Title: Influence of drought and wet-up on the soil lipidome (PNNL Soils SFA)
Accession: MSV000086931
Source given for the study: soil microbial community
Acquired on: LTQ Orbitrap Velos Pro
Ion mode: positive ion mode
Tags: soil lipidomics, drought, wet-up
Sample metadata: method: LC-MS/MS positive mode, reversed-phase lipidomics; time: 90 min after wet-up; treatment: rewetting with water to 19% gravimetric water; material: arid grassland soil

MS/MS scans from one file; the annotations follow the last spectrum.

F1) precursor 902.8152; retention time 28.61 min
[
95.0850 (9.1) C7H11+
97.1006 (4.8) C7H13+
109.1008 (7.4) C8H13+
111.1165 (3.5)
121.1007 (7.1) C9H13+
123.1165 (3.9)
135.1164 (7.3) C10H15+
149.1321 (3.5)
163.1478 (2.0)
247.2414 (5.2) C18H31+
263.2367 (2.2)
265.2518 (16.3) C18H33O+
339.2880 (4.9) C21H39O3+
589.5186 (2.3)
601.5178 (11.7) C39H69O4+
603.5329 (100.0) C39H71O4+
605.5487 (15.3) C39H73O4+
629.5458 (2.0)
]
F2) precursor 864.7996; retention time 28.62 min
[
95.0849 (24.6) C7H11+
97.1006 (14.9) C7H13+
109.1007 (20.4) C8H13+
111.1164 (9.7) C8H15+
121.1007 (6.5) C9H13+
123.1165 (15.6) C9H15+
125.1321 (3.3)
135.1167 (8.3) C10H15+
137.1320 (9.3) C10H17+
149.1319 (3.6)
151.1476 (5.8) C11H19+
163.1476 (2.4)
165.1633 (4.5) C12H21+
235.2413 (2.8)
237.2208 (3.5)
239.2361 (6.9) C16H31O+
247.2419 (2.4)
251.2350 (2.9)
265.2523 (9.5) C18H33O+
313.2729 (2.7)
327.2888 (4.3) C20H39O3+
535.4661 (4.1)
537.4882 (3.5)
549.4856 (11.5) C35H65O4+
551.5005 (15.2) C35H67O4+
563.5022 (43.2) C36H67O4+
565.5173 (69.3) C36H69O4+
577.5172 (100.0) C37H69O4+
579.5327 (28.6) C37H71O4+
591.5333 (78.7) C38H71O4+
593.5491 (27.8) C38H73O4+
605.5489 (26.2) C39H73O4+
619.5675 (3.2)
]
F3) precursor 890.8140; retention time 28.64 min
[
95.0851 (15.6) C7H11+
97.1008 (9.5) C7H13+
109.1009 (13.0) C8H13+
111.1164 (5.4) C8H15+
121.1009 (8.7) C9H13+
123.1166 (8.0) C9H15+
135.1166 (9.4) C10H15+
137.1325 (5.0) C10H17+
149.1323 (4.7) C11H17+
151.1478 (3.0)
163.1481 (2.5)
165.1637 (2.0)
237.2211 (2.3)
247.2420 (5.4) C18H31+
265.2520 (14.8) C18H33O+
279.2675 (3.7)
327.2892 (3.1)
339.2892 (4.2) C21H39O3+
563.5029 (10.2) C36H67O4+
575.5027 (5.7) C37H67O4+
577.5179 (27.5) C37H69O4+
589.5182 (12.2) C38H69O4+
591.5342 (100.0) C38H71O4+
593.5493 (5.2) C38H73O4+
603.5338 (40.1) C39H71O4+
605.5497 (18.0) C39H73O4+
617.5493 (23.7) C40H73O4+
619.5660 (10.8) C40H75O4+
631.5652 (6.7) C41H75O4+
]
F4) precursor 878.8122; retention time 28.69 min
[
95.0849 (21.9) C7H11+
97.1006 (14.5) C7H13+
109.1007 (19.0) C8H13+
111.1163 (8.7) C8H15+
121.1006 (5.9) C9H13+
123.1164 (13.2) C9H15+
125.1322 (3.0)
135.1164 (6.9) C10H15+
137.1321 (6.9) C10H17+
149.1318 (3.9)
151.1476 (4.5) C11H19+
165.1632 (3.1)
235.2412 (2.8)
247.2411 (3.0)
265.2517 (6.9) C18H33O+
327.2894 (3.9)
430.4395 (5.6) C30H56N+
456.4558 (2.5)
549.4862 (2.0)
551.5017 (7.5) C35H67O4+
563.5021 (18.2) C36H67O4+
565.5184 (7.9) C36H69O4+
577.5176 (33.3) C37H69O4+
578.5200 (7.2)
579.5320 (56.8) C37H71O4+
591.5334 (100.0) C38H71O4+
593.5481 (17.7) C38H73O4+
604.5342 (2.6)
605.5479 (21.9) C39H73O4+
607.5641 (11.6) C39H75O4+
619.5648 (13.9) C40H75O4+
]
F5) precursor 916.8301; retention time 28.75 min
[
93.0693 (5.2) C7H9+
95.0850 (28.7) C7H11+
97.1006 (15.2) C7H13+
107.0850 (5.6) C8H11+
109.1008 (21.6) C8H13+
111.1164 (9.9) C8H15+
121.1008 (18.1) C9H13+
123.1165 (13.0) C9H15+
135.1165 (18.0) C10H15+
137.1322 (7.6) C10H17+
149.1320 (11.0) C11H17+
151.1477 (4.7) C11H19+
163.1479 (5.6) C12H19+
247.2414 (6.9) C18H31+
263.2367 (4.0)
265.2518 (21.6) C18H33O+
279.2672 (6.0) C19H35O+
293.2827 (4.3) C20H37O+
327.2895 (5.8) C20H39O3+
339.2886 (11.2) C21H39O3+
353.3047 (5.2) C22H41O3+
367.3190 (5.9) C23H43O3+
547.4708 (5.5) C35H63O4+
575.5023 (4.7) C37H67O4+
589.5176 (18.2) C38H69O4+
591.5330 (8.6) C38H71O4+
601.5161 (8.1) C39H69O4+
603.5328 (68.8) C39H71O4+
605.5479 (6.4) C39H73O4+
615.5312 (3.8)
617.5485 (100.0) C40H73O4+
619.5646 (32.5) C40H75O4+
629.5492 (9.8) C41H73O4+
631.5640 (16.0) C41H75O4+
643.5652 (3.6)
645.5803 (14.8) C42H77O4+
]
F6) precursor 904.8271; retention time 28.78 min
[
93.0694 (3.0)
95.0850 (28.5) C7H11+
97.1007 (18.0) C7H13+
107.0851 (3.0)
109.1007 (24.0) C8H13+
111.1164 (10.9) C8H15+
121.1008 (14.6) C9H13+
123.1165 (13.5) C9H15+
125.1317 (3.6)
135.1165 (14.6) C10H15+
137.1322 (8.0) C10H17+
149.1320 (8.3) C11H17+
151.1474 (5.2) C11H19+
163.1475 (3.6)
165.1631 (3.9)
247.2418 (5.2) C18H31+
251.2363 (3.3)
265.2517 (17.2) C18H33O+
279.2675 (6.6) C19H35O+
293.2836 (3.6)
327.2880 (4.5) C20H39O3+
339.2891 (3.5)
563.5029 (6.6) C36H67O4+
577.5172 (25.6) C37H69O4+
579.5293 (3.8)
589.5187 (14.9) C38H69O4+
591.5334 (45.8) C38H71O4+
603.5330 (25.9) C39H71O4+
604.5352 (6.8)
605.5481 (100.0) C39H73O4+
607.5642 (4.9) C39H75O4+
617.5485 (50.2) C40H73O4+
619.5644 (26.4) C40H75O4+
631.5635 (17.6) C41H75O4+
633.5806 (9.5) C41H77O4+
645.5806 (7.3) C42H77O4+
]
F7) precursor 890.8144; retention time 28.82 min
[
93.0692 (3.3)
95.0850 (31.3) C7H11+
97.1006 (18.9) C7H13+
107.0851 (3.6)
109.1008 (23.8) C8H13+
111.1163 (11.6) C8H15+
121.1007 (15.5) C9H13+
123.1165 (14.7) C9H15+
135.1165 (17.0) C10H15+
137.1320 (8.9) C10H17+
149.1322 (8.5) C11H17+
151.1476 (4.3) C11H19+
163.1483 (4.5) C12H19+
165.1640 (3.6)
239.2365 (3.9)
247.2417 (5.7) C18H31+
251.2362 (3.8)
265.2516 (18.1) C18H33O+
279.2674 (5.4) C19H35O+
313.2729 (5.4) C19H37O3+
327.2896 (4.3) C20H39O3+
339.2870 (4.6) C21H39O3+
561.4875 (3.3)
563.5016 (10.3) C36H67O4+
565.5159 (3.1)
575.5056 (7.6)
577.5173 (60.2) C37H69O4+
589.5182 (18.5) C38H69O4+
591.5336 (100.0) C38H71O4+
593.5491 (10.4) C38H73O4+
603.5331 (34.2) C39H71O4+
605.5487 (30.3) C39H73O4+
617.5488 (36.0) C40H73O4+
619.5654 (14.3) C40H75O4+
631.5617 (8.0) C41H75O4+
634.6446 (3.0)
]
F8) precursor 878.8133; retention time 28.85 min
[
95.0850 (32.5) C7H11+
97.1007 (20.2) C7H13+
109.1008 (26.1) C8H13+
111.1164 (14.2) C8H15+
121.1008 (9.4) C9H13+
123.1165 (17.9) C9H15+
125.1325 (2.8)
135.1165 (10.8) C10H15+
137.1322 (9.6) C10H17+
149.1324 (5.2) C11H17+
151.1478 (6.1) C11H19+
165.1626 (3.1)
235.2409 (3.2)
239.2374 (5.6)
247.2417 (3.5)
251.2377 (3.7)
253.2514 (4.2) C17H33O+
265.2519 (11.9) C18H33O+
279.2663 (2.7)
283.2619 (2.9)
327.2883 (5.5) C20H39O3+
341.3032 (3.4)
402.4093 (6.8) C28H52N+
430.4413 (4.2) C30H56N+
549.4868 (7.4) C35H65O4+
551.5005 (10.9) C35H67O4+
563.5024 (24.1) C36H67O4+
565.5175 (25.2) C36H69O4+
577.5178 (58.6) C37H69O4+
579.5327 (80.2) C37H71O4+
591.5338 (100.0) C38H71O4+
593.5486 (29.5) C38H73O4+
605.5488 (66.2) C39H73O4+
607.5646 (18.9) C39H75O4+
619.5643 (23.2) C40H75O4+
633.5800 (2.7)
]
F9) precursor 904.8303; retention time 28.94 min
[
95.0850 (11.4) C7H11+
97.1006 (6.5) C7H13+
109.1007 (8.9) C8H13+
111.1163 (4.1) C8H15+
121.1008 (6.3) C9H13+
123.1165 (4.9) C9H15+
135.1165 (7.7) C10H15+
137.1323 (3.2)
149.1321 (3.9)
151.1476 (2.7)
247.2415 (5.0) C18H31+
265.2518 (15.6) C18H33O+
267.2676 (2.8)
293.2828 (2.4)
339.2877 (2.7)
577.5176 (16.2) C37H69O4+
591.5328 (3.5)
603.5328 (46.4) C39H71O4+
605.5485 (100.0) C39H73O4+
617.5479 (2.3)
631.5637 (14.6) C41H75O4+
633.5793 (4.7) C41H77O4+
]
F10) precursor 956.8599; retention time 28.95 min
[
93.0695 (6.5) C7H9+
95.0850 (31.8) C7H11+
97.1007 (17.2) C7H13+
107.0851 (6.6) C8H11+
109.1008 (25.1) C8H13+
111.1164 (10.6) C8H15+
121.1008 (17.4) C9H13+
123.1165 (17.4) C9H15+
133.1007 (5.0) C10H13+
135.1166 (17.9) C10H15+
137.1321 (8.7) C10H17+
149.1320 (11.5) C11H17+
151.1477 (5.6) C11H19+
161.1322 (6.2) C12H17+
163.1480 (7.5) C12H19+
175.1478 (3.9)
237.2211 (4.6) C16H29O+
245.2254 (5.7) C18H29+
247.2413 (5.8) C18H31+
263.2365 (17.6) C18H31O+
265.2520 (14.2) C18H33O+
293.2830 (10.2) C20H37O+
321.3144 (12.2) C22H41O+
339.2878 (5.0) C21H39O3+
349.3458 (4.8) C24H45O+
367.3199 (4.1) C23H43O3+
573.4861 (25.3) C37H65O4+
575.5013 (4.5) C37H67O4+
601.5176 (55.2) C39H69O4+
603.5319 (5.9) C39H71O4+
629.5491 (61.3) C41H73O4+
631.5645 (18.0) C41H75O4+
643.5651 (3.8)
657.5800 (75.5) C43H77O4+
659.5957 (100.0) C43H79O4+
685.6115 (23.4) C45H81O4+
]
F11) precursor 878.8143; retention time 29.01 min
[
95.0850 (22.9) C7H11+
97.1007 (14.0) C7H13+
109.1008 (18.9) C8H13+
111.1164 (9.3) C8H15+
121.1009 (6.7) C9H13+
123.1165 (12.4) C9H15+
125.1322 (3.1)
135.1166 (8.4) C10H15+
137.1322 (6.8) C10H17+
149.1316 (4.9) C11H17+
151.1476 (4.1) C11H19+
163.1471 (2.6)
165.1632 (2.8)
239.2365 (10.4) C16H31O+
247.2414 (5.8) C18H31+
255.2319 (3.6)
265.2519 (16.4) C18H33O+
267.2672 (6.4) C18H35O+
283.2626 (12.7) C18H35O2+
311.2955 (2.6)
313.2725 (2.9)
339.2887 (2.6)
341.3037 (2.5)
549.4860 (5.9) C35H65O4+
551.5023 (4.2) C35H67O4+
563.5002 (3.3)
565.5168 (5.0) C36H69O4+
577.5176 (97.5) C37H69O4+
579.5330 (87.0) C37H71O4+
591.5331 (15.0) C38H71O4+
593.5485 (6.1) C38H73O4+
605.5492 (100.0) C39H73O4+
607.5645 (7.2) C39H75O4+
619.5624 (3.5)
633.5775 (2.6)
]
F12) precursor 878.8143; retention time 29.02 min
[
549.4958 (4.6)
551.5014 (3.8)
563.6324 (2.9)
565.5461 (6.8)
577.5524 (95.0) C38H73O3+
578.7595 (2.5)
579.5652 (62.7)
591.5562 (11.5)
593.5610 (6.4)
605.5511 (100.0) C39H73O4+
607.5656 (6.6) C39H75O4+
619.5803 (3.0)
633.6623 (2.6)
860.7394 (2.0)
861.8083 (10.8)
]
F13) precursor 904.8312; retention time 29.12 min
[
93.0693 (2.3)
95.0850 (20.3) C7H11+
97.1007 (11.8) C7H13+
107.0850 (2.9)
109.1008 (15.6) C8H13+
111.1165 (6.6) C8H15+
121.1007 (10.2) C9H13+
123.1165 (10.7) C9H15+
135.1164 (10.8) C10H15+
137.1324 (5.3) C10H17+
149.1321 (6.6) C11H17+
151.1482 (3.9)
163.1476 (2.5)
165.1636 (2.7)
239.2362 (2.1)
247.2410 (6.7) C18H31+
263.2366 (3.7)
265.2519 (18.9) C18H33O+
267.2672 (4.8) C18H35O+
283.2624 (4.0)
339.2876 (3.4)
341.3048 (3.6)
575.5012 (10.9) C37H67O4+
577.5184 (9.8) C37H69O4+
591.5343 (9.3) C38H71O4+
603.5330 (66.6) C39H71O4+
605.5488 (100.0) C39H73O4+
607.5640 (18.1) C39H75O4+
617.5495 (3.1)
619.5645 (2.9)
631.5644 (17.7) C41H75O4+
633.5788 (7.0) C41H77O4+
]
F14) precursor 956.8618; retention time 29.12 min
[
91.0537 (3.3)
93.0694 (6.0) C7H9+
95.0851 (25.9) C7H11+
97.1007 (9.1) C7H13+
105.0694 (2.9)
107.0852 (7.0) C8H11+
109.1009 (19.5) C8H13+
111.1165 (5.2) C8H15+
119.0852 (4.7) C9H11+
121.1009 (11.6) C9H13+
123.1166 (13.9) C9H15+
133.1010 (6.8) C10H13+
135.1166 (10.4) C10H15+
137.1322 (6.9) C10H17+
147.1165 (4.5) C11H15+
149.1320 (6.5) C11H17+
151.1477 (3.9)
161.1321 (5.2) C12H17+
163.1478 (6.2) C12H19+
175.1483 (4.8) C13H19+
177.1639 (2.7)
245.2262 (6.0) C18H29+
261.2208 (3.3)
263.2365 (17.7) C18H31O+
337.2734 (4.3) C21H37O3+
367.3205 (3.3)
397.3671 (4.8) C25H49O3+
573.4879 (4.7) C37H65O4+
599.5027 (51.8) C39H67O4+
601.5187 (4.3) C39H69O4+
629.5484 (6.6) C41H73O4+
633.5809 (3.3)
657.5798 (9.4) C43H77O4+
659.5959 (100.0) C43H79O4+
661.6119 (8.3) C43H81O4+
683.5974 (4.2) C45H79O4+
]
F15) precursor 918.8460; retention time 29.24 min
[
95.0850 (27.4) C7H11+
97.1006 (17.5) C7H13+
109.1007 (22.7) C8H13+
111.1163 (11.6) C8H15+
121.1007 (13.6) C9H13+
123.1165 (15.8) C9H15+
135.1164 (16.0) C10H15+
137.1321 (8.6) C10H17+
149.1321 (7.6) C11H17+
151.1476 (4.1) C11H19+
163.1479 (4.1) C12H19+
237.2209 (6.4) C16H29O+
247.2416 (6.0) C18H31+
265.2519 (17.0) C18H33O+
279.2672 (6.3) C19H35O+
293.2824 (4.3) C20H37O+
339.2879 (4.9) C21H39O3+
535.4700 (4.5) C34H63O4+
547.4706 (6.5) C35H63O4+
549.4854 (22.6) C35H65O4+
561.4860 (5.8) C36H65O4+
563.5055 (7.5)
575.5026 (9.0) C37H67O4+
577.5182 (11.2) C37H69O4+
589.5178 (10.2) C38H69O4+
591.5333 (34.8) C38H71O4+
603.5330 (31.5) C39H71O4+
605.5489 (48.4) C39H73O4+
617.5488 (20.9) C40H73O4+
619.5648 (100.0) C40H75O4+
621.5792 (5.9) C40H77O4+
631.5641 (28.8) C41H75O4+
633.5801 (25.3) C41H77O4+
645.5809 (34.2) C42H77O4+
647.5955 (41.8) C42H79O4+
659.5946 (9.7) C43H79O4+
]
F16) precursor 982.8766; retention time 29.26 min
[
91.0537 (17.0) C7H7+
93.0694 (27.1) C7H9+
95.0850 (61.9) C7H11+
97.1007 (20.8) C7H13+
105.0694 (16.2) C8H9+
107.0851 (22.5) C8H11+
109.1008 (49.0) C8H13+
111.1164 (16.2) C8H15+
119.0851 (18.6) C9H11+
121.1008 (40.4) C9H13+
123.1164 (32.2) C9H15+
131.0851 (13.0) C10H11+
133.1008 (24.4) C10H13+
135.1165 (34.7) C10H15+
137.1323 (15.4) C10H17+
145.1012 (13.3) C11H13+
147.1165 (15.5) C11H15+
149.1321 (22.4) C11H17+
159.1164 (10.1) C12H15+
161.1318 (19.3) C12H17+
163.1477 (20.4) C12H19+
173.1321 (12.6) C13H17+
175.1474 (12.6) C13H19+
203.1792 (13.7) C15H23+
243.2101 (13.5) C18H27+
261.2204 (27.8) C18H29O+
263.2367 (17.0) C18H31O+
349.3450 (10.3) C24H45O+
597.4865 (76.9) C39H65O4+
599.5016 (28.1) C39H67O4+
655.5638 (12.6) C43H75O4+
659.5942 (24.2) C43H79O4+
661.6117 (22.4) C43H81O4+
683.5956 (17.7) C45H79O4+
685.6110 (87.1) C45H81O4+
687.6274 (100.0) C45H83O4+
]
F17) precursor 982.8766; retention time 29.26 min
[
597.5623 (19.4)
599.5355 (7.9) C40H71O3+
607.6544 (2.5)
633.5599 (2.0)
655.5996 (4.9) C44H79O3+
657.7089 (2.1)
659.7399 (11.2) C47H95+
661.6470 (11.2) C44H85O3+
671.6508 (2.8)
683.6376 (8.1)
685.6597 (20.2)
687.6866 (25.6)
695.7216 (2.3)
709.6729 (2.4)
947.9372 (6.6)
965.8527 (100.0) C63H113O6+
]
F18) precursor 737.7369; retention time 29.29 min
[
95.0849 (9.9) C7H11+
97.1006 (10.8) C7H13+
109.1007 (6.8) C8H13+
111.1167 (6.8) C8H15+
121.1007 (2.7)
123.1168 (6.5) C9H15+
138.1262 (2.7)
143.0631 (2.5)
165.0906 (8.0)
189.0905 (14.3)
235.8465 (2.5)
236.0385 (2.4)
243.0157 (2.7)
283.2619 (5.8) C18H35O2+
299.2569 (25.6) C18H35O3+
299.9712 (2.8)
341.0997 (3.3)
354.2504 (2.6)
453.3731 (3.3)
509.4918 (100.0) C33H65O3+
602.7449 (3.1)
712.0466 (3.1)
]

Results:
F1 (902.8152): Lipid: TG 54:3 (C57H104O6, [M+NH4]+).
F2 (864.7996): triacylglycerol; TG 51:1; C54H102O6; [M+NH4]+.
F3 (890.8140): [M+NH4]+ of TG 53:2, C56H104O6 (rule-based lipid annotation).
F4 (878.8122): [M+NH4]+ of TG 52:1, C55H104O6 (rule-based lipid annotation).
F5 (916.8301): [M+NH4]+ of TG 55:3, C58H106O6 (rule-based lipid annotation).
F6 (904.8271): Level 3: TG 54:2 | C57H106O6 | [M+NH4]+. Only the total of carbons and double bonds is known.
F7 (890.8144): triacylglycerol; TG 53:2; C56H104O6; [M+NH4]+.
F8 (878.8133): Level 3: TG 52:1 | C55H104O6 | [M+NH4]+.
F9 (904.8303): triacylglycerol; TG 54:2; C57H106O6; [M+NH4]+.
F10 (956.8599): Lipid: TG 58:4 (C61H110O6, [M+NH4]+).
F11 (878.8143): Level 3: TG 52:1 | C55H104O6 | [M+NH4]+.
F12 (878.8143): [M+NH4]+ of TG 52:1, C55H104O6 (rule-based lipid annotation).
F13 (904.8312): [M+NH4]+ of TG 54:2, C57H106O6 (rule-based lipid annotation).
F14 (956.8618): triacylglycerol; TG 58:4; C61H110O6; [M+NH4]+.
F15 (918.8460): Level 3: TG 55:2 | C58H108O6 | [M+NH4]+.
F16 (982.8766): triacylglycerol; TG 60:5; C63H112O6; [M+NH4]+.
F17 (982.8766): Ion formula C63H116NO6+; adduct and structure open.
F18 (737.7369): Ion formula C48H97O4+; adduct and structure open.
